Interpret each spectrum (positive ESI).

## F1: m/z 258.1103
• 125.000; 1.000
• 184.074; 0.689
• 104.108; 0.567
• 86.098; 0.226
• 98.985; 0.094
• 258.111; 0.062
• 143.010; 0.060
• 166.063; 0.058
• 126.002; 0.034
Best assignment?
Fragment formulas: 184.074 C5H15NO4P+, 125.000 C2H6O4P+, 104.108 C5H14NO+. Level 2: Glycero-3-phosphocholine | C8H20NO6P | [M+H]+ | C[N+](C)(C)CCOP(=O)([O-])OCC(O)CO. Observed at 17 s.

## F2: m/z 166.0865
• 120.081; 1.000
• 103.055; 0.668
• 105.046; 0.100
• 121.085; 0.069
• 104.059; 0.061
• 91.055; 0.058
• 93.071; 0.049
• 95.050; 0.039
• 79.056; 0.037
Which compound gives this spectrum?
Fragments: 120.081 C8H10N+, 103.055 C8H7+, 93.071 C7H9+, 91.055 C7H7+. Neutral formula C9H11NO2 ([M+H]+); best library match Phenylalanine, SMILES NC(Cc1ccccc1)C(=O)O. Observed at 30 s.

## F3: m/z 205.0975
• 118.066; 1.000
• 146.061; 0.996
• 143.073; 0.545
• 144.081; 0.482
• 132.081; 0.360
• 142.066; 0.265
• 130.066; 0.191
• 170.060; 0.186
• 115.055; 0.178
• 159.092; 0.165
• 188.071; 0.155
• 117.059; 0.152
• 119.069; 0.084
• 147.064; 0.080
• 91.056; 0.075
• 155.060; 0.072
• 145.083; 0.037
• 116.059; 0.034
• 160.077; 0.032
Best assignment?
Peaks explained: 146.061 C9H8NO+, 144.081 C10H10N+, 118.066 C8H8N+. Tryptophan, C11H12N2O2, [M+H]+, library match (level 2). SMILES NC(Cc1c[nH]c2ccccc12)C(=O)O. Observed at 59 s.

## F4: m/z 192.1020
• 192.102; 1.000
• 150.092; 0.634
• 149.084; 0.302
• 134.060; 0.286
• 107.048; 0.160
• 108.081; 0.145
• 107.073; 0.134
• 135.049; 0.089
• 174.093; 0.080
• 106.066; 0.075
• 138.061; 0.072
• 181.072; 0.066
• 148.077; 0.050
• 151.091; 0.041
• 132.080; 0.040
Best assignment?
Peaks explained: 174.093 C11H12NO+, 150.092 C9H12NO+, 148.077 C9H10NO+, 134.060 C8H8NO+, 108.081 C7H10N+, 106.066 C7H8N+. Ion formula C11H14NO2+; adduct and structure open. Estimated probability 1.00. Observed at 165 s.

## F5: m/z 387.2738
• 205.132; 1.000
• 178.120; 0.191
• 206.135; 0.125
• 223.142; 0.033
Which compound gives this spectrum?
Fragment formulas: 205.132 C10H18N2NaO+, 178.120 C9H17NNaO+. Ion formula C20H36N4NaO2+; adduct and structure open. Estimated probability 0.98. Observed at 249 s.

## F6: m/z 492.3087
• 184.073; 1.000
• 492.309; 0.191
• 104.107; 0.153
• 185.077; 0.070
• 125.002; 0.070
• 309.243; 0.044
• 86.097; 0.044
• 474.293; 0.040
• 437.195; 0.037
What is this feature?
Fragment formulas: 184.073 C5H15NO4P+, 104.107 C5H14NO+, 86.097 C5H12N+. lysophosphatidylcholine; LPC 16:2; C24H46NO7P; [M+H]+. Observed at 378 s.

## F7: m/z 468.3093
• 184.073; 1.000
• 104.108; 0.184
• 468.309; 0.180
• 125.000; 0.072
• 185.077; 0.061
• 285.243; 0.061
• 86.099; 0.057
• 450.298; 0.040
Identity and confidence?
Peaks explained: 125.000 C2H6O4P+, 104.108 C5H14NO+. Level 3: LPC 14:0 | C22H46NO7P | [M+H]+. Observed at 386 s.

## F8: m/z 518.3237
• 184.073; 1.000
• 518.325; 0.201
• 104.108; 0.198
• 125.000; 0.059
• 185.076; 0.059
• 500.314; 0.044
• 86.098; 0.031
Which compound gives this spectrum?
Peaks explained: 184.073 C5H15NO4P+, 125.000 C2H6O4P+, 104.108 C5H14NO+. Lipid: LPC 18:3 (C26H48NO7P, [M+H]+). Observed at 391 s.

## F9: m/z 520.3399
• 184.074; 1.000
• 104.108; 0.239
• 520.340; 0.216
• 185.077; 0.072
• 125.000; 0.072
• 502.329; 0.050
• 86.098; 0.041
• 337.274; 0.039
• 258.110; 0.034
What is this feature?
Peaks explained: 184.074 C5H15NO4P+, 125.000 C2H6O4P+, 104.108 C5H14NO+, 86.098 C5H12N+. LPC 18:2, C26H50NO7P, [M+H]+; lysophosphatidylcholine by its class-specific fragments. Observed at 410 s.

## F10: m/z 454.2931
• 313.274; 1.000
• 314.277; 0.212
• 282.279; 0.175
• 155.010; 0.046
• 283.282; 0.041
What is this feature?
LPE 16:0, C21H44NO7P, [M+H]+; lysophosphatidylethanolamine by its class-specific fragments. Branching and the place of the chain on the backbone are not determined. Observed at 420 s.

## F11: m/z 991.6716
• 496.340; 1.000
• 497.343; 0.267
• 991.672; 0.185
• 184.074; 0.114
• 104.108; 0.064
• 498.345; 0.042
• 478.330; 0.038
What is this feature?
Assigned ions: 184.074 C5H15NO4P+, 104.108 C5H14NO+. Ion formula C48H101N2O14P2+; adduct and structure open. Estimated probability 0.98. Observed at 421 s.

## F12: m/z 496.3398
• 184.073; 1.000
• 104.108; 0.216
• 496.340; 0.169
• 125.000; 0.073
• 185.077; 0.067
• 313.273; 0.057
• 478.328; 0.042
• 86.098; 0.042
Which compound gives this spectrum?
Fragments: 184.073 C5H15NO4P+, 125.000 C2H6O4P+, 104.108 C5H14NO+, 86.098 C5H12N+. LPC 16:0, C24H50NO7P, [M+H]+; lysophosphatidylcholine by its class-specific fragments. Observed at 423 s.

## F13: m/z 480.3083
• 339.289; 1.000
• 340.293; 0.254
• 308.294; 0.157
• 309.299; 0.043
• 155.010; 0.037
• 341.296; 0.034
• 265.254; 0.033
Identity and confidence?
lysophosphatidylethanolamine; LPE 18:1; C23H46NO7P; [M+H]+. The chain is known only by its carbons and double bonds. Observed at 428 s.

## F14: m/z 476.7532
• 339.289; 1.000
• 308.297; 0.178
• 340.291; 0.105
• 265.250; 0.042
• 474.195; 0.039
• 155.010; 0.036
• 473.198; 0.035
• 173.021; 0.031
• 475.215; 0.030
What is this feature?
Unknown. Observed at 430 s.

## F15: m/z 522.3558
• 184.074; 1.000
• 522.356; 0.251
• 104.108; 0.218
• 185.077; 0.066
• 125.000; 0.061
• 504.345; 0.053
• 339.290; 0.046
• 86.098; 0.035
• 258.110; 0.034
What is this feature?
Fragment formulas: 184.074 C5H15NO4P+, 125.000 C2H6O4P+, 104.108 C5H14NO+. Lipid: LPC 18:1 (C26H52NO7P, [M+H]+). The chain is known only by its carbons and double bonds. Observed at 431 s.

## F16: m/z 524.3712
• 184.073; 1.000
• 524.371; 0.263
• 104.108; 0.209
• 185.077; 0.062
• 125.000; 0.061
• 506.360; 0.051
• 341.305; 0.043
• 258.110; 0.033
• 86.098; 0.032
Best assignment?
Fragments: 184.073 C5H15NO4P+, 125.000 C2H6O4P+, 104.108 C5H14NO+. [M+H]+ of LPC 18:0, C26H54NO7P (rule-based lipid annotation). Observed at 459 s.

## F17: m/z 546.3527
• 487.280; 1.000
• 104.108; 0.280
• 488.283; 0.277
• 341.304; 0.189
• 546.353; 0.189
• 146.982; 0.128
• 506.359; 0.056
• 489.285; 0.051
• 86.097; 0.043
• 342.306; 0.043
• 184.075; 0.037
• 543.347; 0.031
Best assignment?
Fragment formulas: 487.280 C23H45NaO7P+, 146.982 C2H5NaO4P+, 104.108 C5H14NO+, 86.097 C5H12N+. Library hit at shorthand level: LPC 18:0 | C26H54NO7P | [M+Na]+. Observed at 459 s.

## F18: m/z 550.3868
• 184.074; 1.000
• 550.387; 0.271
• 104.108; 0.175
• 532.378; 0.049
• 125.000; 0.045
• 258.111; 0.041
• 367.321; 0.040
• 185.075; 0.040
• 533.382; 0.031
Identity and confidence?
Assigned ions: 532.378 C28H55NO6P+, 258.111 C8H21NO6P+, 184.074 C5H15NO4P+, 125.000 C2H6O4P+, 104.108 C5H14NO+. Level 3: LPC 20:1 | C28H56NO7P | [M+H]+. Observed at 467 s.

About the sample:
Source given for the study: food metagenome
MS platform: maXis
Study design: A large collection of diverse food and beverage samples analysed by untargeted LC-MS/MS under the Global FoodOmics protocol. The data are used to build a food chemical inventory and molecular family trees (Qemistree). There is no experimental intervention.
Material: pumpkin seeds
Project: GFOP - subsets - Qemistree
Tags: food, global foodomics
Repository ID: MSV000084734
